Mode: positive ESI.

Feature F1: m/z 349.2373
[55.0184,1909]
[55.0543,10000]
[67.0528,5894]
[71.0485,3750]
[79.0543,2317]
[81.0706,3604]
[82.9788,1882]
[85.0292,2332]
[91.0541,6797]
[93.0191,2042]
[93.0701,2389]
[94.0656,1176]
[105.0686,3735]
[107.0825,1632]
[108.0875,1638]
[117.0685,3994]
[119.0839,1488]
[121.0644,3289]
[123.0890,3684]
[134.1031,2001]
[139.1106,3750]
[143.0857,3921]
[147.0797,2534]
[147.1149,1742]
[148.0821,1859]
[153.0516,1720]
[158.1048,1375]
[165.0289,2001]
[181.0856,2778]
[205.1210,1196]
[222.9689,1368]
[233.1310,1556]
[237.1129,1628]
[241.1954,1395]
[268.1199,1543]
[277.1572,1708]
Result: The ion is C21H33O4+. Estimated probability 1.00. tR 175 s.

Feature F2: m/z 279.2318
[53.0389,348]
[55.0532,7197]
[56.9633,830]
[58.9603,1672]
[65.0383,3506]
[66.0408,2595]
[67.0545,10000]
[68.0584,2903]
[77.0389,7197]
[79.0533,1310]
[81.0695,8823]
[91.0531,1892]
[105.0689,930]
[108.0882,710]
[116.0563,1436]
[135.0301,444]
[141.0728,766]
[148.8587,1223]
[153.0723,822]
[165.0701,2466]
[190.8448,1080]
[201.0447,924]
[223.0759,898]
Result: The ion is C18H31O2+. Estimated probability 1.00. tR 179 s.

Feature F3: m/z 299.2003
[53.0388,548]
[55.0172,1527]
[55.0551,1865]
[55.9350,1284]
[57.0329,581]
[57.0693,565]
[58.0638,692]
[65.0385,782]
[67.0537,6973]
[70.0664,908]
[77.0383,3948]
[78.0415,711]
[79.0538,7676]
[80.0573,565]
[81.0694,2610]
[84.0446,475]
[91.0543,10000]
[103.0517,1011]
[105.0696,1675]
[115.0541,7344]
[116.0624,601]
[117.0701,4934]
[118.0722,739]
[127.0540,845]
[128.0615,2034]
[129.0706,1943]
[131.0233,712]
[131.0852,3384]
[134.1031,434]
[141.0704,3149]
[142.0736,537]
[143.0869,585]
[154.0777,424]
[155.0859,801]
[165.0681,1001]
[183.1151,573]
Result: The ion is C20H27O2+. Estimated probability 1.00. tR 160 s.

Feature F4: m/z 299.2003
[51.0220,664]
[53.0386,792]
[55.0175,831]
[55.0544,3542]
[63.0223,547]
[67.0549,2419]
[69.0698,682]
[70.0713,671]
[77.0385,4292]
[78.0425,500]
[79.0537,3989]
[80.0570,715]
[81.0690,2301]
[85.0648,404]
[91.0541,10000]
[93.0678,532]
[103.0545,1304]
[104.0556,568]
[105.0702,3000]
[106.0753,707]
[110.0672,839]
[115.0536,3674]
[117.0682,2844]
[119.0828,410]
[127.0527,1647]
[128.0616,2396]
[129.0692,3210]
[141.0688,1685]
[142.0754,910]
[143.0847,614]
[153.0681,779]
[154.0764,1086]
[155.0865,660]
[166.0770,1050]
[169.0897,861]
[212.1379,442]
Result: The ion is C20H27O2+. Estimated probability 1.00. tR 161 s.

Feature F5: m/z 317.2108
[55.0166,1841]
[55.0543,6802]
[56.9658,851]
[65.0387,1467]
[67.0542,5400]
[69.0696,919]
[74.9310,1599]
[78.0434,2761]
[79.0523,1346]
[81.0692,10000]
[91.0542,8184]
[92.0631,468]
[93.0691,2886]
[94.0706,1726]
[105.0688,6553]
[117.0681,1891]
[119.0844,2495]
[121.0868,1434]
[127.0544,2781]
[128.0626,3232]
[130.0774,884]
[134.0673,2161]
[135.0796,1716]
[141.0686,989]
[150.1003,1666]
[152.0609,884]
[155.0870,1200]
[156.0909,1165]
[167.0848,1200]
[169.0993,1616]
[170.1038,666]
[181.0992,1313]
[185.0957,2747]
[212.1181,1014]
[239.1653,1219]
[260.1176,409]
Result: The ion is C20H29O3+. Estimated probability 1.00. tR 177 s.
Ranked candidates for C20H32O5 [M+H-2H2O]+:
PGI2, CCCCCC(O)C=CC1C(O)CC2OC(=CCCCC(=O)O)CC21, p=0.09
Prostaglandin E2, CCCCCC(O)C=CC1C(O)CC(=O)C1CC=CCCCC(=O)O, p=0.06
not listed, p=0.85

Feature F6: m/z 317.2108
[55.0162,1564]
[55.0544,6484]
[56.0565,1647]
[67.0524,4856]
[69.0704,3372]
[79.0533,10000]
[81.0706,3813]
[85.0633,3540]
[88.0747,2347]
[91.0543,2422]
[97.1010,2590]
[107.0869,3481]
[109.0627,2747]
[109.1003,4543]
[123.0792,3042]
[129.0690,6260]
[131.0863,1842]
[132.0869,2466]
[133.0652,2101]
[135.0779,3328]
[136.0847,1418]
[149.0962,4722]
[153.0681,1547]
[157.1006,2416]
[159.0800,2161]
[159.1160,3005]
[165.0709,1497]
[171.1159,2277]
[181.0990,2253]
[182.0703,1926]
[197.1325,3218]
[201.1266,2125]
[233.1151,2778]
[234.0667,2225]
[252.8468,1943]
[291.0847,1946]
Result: The ion is C20H29O3+. Estimated probability 0.99. tR 173 s.

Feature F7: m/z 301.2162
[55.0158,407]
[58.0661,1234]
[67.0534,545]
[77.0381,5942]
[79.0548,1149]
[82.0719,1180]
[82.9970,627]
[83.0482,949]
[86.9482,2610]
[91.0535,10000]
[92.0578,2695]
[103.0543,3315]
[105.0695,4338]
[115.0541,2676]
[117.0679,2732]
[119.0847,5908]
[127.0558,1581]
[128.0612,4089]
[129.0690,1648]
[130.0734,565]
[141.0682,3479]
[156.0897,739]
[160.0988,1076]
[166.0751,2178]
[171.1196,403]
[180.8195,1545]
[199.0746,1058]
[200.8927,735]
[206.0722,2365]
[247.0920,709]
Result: The ion is C20H29O2+. Estimated probability 0.99. tR 169 s.
Ranked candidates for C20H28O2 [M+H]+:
Methandrostenolone, CC12C=CC(=O)C=C1CCC1C2CCC2(C)C1CCC2(C)O, p=0.24
CC12CCCC1C1CCC3=CC(=O)C(CO)=CC3(C)C1CC2, p=0.03
not listed, p=0.73

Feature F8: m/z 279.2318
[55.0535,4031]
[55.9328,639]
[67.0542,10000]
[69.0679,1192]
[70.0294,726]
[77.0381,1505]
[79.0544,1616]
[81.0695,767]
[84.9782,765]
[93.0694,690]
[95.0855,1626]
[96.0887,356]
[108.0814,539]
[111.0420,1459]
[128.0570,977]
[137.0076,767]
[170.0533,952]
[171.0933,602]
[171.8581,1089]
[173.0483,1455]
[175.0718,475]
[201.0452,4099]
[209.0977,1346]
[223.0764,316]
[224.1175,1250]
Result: The ion is C18H31O2+. Estimated probability 0.99. tR 177 s.

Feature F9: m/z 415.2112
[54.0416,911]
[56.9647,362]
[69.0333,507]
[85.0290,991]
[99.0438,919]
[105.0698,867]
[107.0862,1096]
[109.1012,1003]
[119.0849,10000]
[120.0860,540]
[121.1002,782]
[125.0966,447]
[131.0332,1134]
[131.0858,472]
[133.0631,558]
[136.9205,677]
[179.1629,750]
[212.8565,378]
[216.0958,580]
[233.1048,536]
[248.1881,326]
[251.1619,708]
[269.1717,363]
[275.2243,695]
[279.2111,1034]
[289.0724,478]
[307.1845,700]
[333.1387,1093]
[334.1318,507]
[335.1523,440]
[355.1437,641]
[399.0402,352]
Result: The ion is C24H31O6+. Estimated probability 0.98. tR 170 s.

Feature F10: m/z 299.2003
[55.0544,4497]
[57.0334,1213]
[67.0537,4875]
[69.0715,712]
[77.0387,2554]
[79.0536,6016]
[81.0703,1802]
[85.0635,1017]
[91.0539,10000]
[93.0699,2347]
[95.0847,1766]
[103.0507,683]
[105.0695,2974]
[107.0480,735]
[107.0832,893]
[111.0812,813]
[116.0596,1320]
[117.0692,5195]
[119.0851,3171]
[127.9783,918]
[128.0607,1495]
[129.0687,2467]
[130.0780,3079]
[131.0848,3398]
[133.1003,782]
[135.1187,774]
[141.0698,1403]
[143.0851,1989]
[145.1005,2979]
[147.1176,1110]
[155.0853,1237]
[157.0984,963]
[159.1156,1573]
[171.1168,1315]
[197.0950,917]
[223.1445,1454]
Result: The ion is C20H27O2+. Estimated probability 1.00. tR 161 s.

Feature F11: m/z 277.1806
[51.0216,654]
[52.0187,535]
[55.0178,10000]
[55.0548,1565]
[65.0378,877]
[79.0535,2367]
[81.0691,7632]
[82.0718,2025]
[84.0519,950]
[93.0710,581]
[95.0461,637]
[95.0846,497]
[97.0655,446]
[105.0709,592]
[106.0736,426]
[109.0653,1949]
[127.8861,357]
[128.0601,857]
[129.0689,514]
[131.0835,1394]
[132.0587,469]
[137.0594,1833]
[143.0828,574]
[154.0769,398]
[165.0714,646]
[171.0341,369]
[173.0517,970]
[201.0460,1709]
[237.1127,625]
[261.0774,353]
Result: The ion is C17H25O3+. Estimated probability 0.95. tR 152 s.

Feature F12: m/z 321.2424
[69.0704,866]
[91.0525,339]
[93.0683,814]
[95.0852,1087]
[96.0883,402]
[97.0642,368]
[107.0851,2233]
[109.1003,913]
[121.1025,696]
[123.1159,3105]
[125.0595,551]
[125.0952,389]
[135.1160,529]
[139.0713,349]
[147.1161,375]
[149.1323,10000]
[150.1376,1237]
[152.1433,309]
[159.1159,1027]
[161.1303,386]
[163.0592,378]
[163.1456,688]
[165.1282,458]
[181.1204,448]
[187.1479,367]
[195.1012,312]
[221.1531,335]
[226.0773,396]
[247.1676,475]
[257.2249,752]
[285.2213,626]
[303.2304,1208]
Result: The ion is C20H33O3+. Estimated probability 1.00. tR 155 s.

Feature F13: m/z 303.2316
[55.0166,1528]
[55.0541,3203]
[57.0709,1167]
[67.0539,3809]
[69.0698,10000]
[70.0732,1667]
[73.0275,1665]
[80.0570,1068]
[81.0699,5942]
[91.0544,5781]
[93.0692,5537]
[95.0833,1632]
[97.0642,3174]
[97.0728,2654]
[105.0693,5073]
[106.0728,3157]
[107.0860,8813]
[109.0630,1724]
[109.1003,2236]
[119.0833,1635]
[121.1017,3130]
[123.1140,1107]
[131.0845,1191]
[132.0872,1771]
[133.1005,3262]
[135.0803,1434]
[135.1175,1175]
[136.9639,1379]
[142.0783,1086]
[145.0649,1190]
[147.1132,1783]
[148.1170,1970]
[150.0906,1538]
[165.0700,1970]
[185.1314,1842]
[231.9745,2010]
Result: The ion is C20H31O2+. Estimated probability 1.00. tR 155 s.
Ranked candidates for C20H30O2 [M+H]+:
Mibolerone, CC1CC2=CC(=O)CCC2C2CCC3(C)C(CCC3(C)O)C12, p=0.29
peretinoin, CC(C)=CCCC(C)=CCCC(C)=CC=CC(C)=CC(=O)O, p=0.05
CC(C)=CCCC(C)C1CCC(C)=CCC=C(C=O)C1C=O, p=0.04
CC(C)=CCCC(C)C1CCC(C)C2CC2C2=C1C(=O)OC2, p=0.03
dictyolactone, CC(C)=CCCC(C)C1CCC(C)=CCC=C2C(=O)OCC21, p=0.03
not listed, p=0.56

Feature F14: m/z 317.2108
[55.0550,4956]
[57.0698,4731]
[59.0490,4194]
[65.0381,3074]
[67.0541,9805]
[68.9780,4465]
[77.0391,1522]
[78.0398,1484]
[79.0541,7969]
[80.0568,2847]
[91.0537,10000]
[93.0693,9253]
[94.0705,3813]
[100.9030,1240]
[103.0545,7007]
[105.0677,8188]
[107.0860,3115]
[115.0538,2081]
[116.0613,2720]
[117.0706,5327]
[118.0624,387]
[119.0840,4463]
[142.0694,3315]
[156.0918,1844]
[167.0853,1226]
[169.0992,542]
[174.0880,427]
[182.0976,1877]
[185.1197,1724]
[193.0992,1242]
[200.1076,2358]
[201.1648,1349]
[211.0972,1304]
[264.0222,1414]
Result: The ion is C20H29O3+. Estimated probability 0.99. tR 171 s.
Ranked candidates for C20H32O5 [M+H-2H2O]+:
PGI2, CCCCCC(O)C=CC1C(O)CC2OC(=CCCCC(=O)O)CC21, p=0.06
Prostaglandin H2, CCCCCC(O)C=CC1C2CC(OO2)C1CC=CCCCC(=O)O, p=0.04
not listed, p=0.90

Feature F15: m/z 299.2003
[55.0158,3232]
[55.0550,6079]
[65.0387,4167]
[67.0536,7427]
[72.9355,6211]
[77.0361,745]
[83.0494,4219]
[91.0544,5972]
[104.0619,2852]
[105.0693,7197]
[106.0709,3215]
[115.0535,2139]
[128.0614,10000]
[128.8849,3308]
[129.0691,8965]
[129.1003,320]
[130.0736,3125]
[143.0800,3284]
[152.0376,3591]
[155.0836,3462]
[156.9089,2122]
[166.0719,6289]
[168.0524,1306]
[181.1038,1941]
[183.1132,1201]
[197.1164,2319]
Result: The ion is C20H27O2+. Estimated probability 0.98. tR 180 s.
Ranked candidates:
Norethindrone, C#CC1(O)CCC2C3CCC4=CC(=O)CCC4C3CCC21C as [M+H]+, p=0.06
15-deoxy-PGJ2, CCCCCC=CC=C1C(=O)C=CC1CC=CCCCC(=O)O as [M+H-H2O]+, p=0.06
Norethynodrel, C#CC1(O)CCC2C3CCC4=C(CCC(=O)C4)C3CCC21C as [M+H]+, p=0.05
not listed, p=0.83

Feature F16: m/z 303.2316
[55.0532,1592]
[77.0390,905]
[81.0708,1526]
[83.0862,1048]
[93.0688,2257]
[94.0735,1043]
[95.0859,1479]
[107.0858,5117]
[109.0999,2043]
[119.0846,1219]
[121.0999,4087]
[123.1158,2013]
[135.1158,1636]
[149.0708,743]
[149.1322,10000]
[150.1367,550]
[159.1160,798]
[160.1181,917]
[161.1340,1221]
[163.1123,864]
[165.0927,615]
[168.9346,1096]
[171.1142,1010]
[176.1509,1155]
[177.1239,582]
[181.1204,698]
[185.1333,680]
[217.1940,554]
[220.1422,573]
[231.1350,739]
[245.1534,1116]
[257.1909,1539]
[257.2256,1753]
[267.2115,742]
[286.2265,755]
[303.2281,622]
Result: The ion is C20H31O2+. Estimated probability 1.00. tR 156 s.

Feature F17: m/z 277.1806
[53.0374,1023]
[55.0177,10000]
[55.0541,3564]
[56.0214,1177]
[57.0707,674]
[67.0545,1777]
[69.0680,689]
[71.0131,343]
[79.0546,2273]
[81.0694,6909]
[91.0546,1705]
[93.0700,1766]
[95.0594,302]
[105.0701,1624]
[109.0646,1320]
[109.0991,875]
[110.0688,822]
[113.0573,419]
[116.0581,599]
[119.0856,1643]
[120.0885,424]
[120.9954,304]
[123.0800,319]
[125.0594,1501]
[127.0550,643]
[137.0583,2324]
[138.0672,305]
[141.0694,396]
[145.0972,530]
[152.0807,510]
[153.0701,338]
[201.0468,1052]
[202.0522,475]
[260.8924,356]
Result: The ion is C17H25O3+. Estimated probability 0.95. tR 150 s.

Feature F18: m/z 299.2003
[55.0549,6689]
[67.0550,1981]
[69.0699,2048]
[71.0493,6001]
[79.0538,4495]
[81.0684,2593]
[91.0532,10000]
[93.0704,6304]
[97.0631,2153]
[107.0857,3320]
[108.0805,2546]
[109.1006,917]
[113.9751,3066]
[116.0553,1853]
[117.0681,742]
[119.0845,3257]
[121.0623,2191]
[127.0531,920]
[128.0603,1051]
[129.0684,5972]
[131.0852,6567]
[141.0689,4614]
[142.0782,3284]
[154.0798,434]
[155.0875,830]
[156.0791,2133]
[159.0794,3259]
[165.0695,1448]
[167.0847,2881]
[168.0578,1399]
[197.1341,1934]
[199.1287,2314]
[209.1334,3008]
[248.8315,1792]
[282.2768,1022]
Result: The ion is C20H27O2+. Estimated probability 0.99. tR 179 s.
Ranked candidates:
Norethynodrel, C#CC1(O)CCC2C3CCC4=C(CCC(=O)C4)C3CCC21C as [M+H]+, p=0.09
15-deoxy-PGJ2, CCCCCC=CC=C1C(=O)C=CC1CC=CCCCC(=O)O as [M+H-H2O]+, p=0.05
Norethindrone, C#CC1(O)CCC2C3CCC4=CC(=O)CCC4C3CCC21C as [M+H]+, p=0.05
not listed, p=0.81

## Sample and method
Source: Tunicata
Instrument: 6545 Q-TOF LC/MS
Study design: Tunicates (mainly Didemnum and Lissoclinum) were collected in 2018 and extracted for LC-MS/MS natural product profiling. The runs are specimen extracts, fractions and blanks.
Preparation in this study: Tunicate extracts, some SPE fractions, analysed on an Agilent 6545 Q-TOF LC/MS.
Method: Agilent 6545 Q-TOF LC/MS
Material: tunicate
Dataset: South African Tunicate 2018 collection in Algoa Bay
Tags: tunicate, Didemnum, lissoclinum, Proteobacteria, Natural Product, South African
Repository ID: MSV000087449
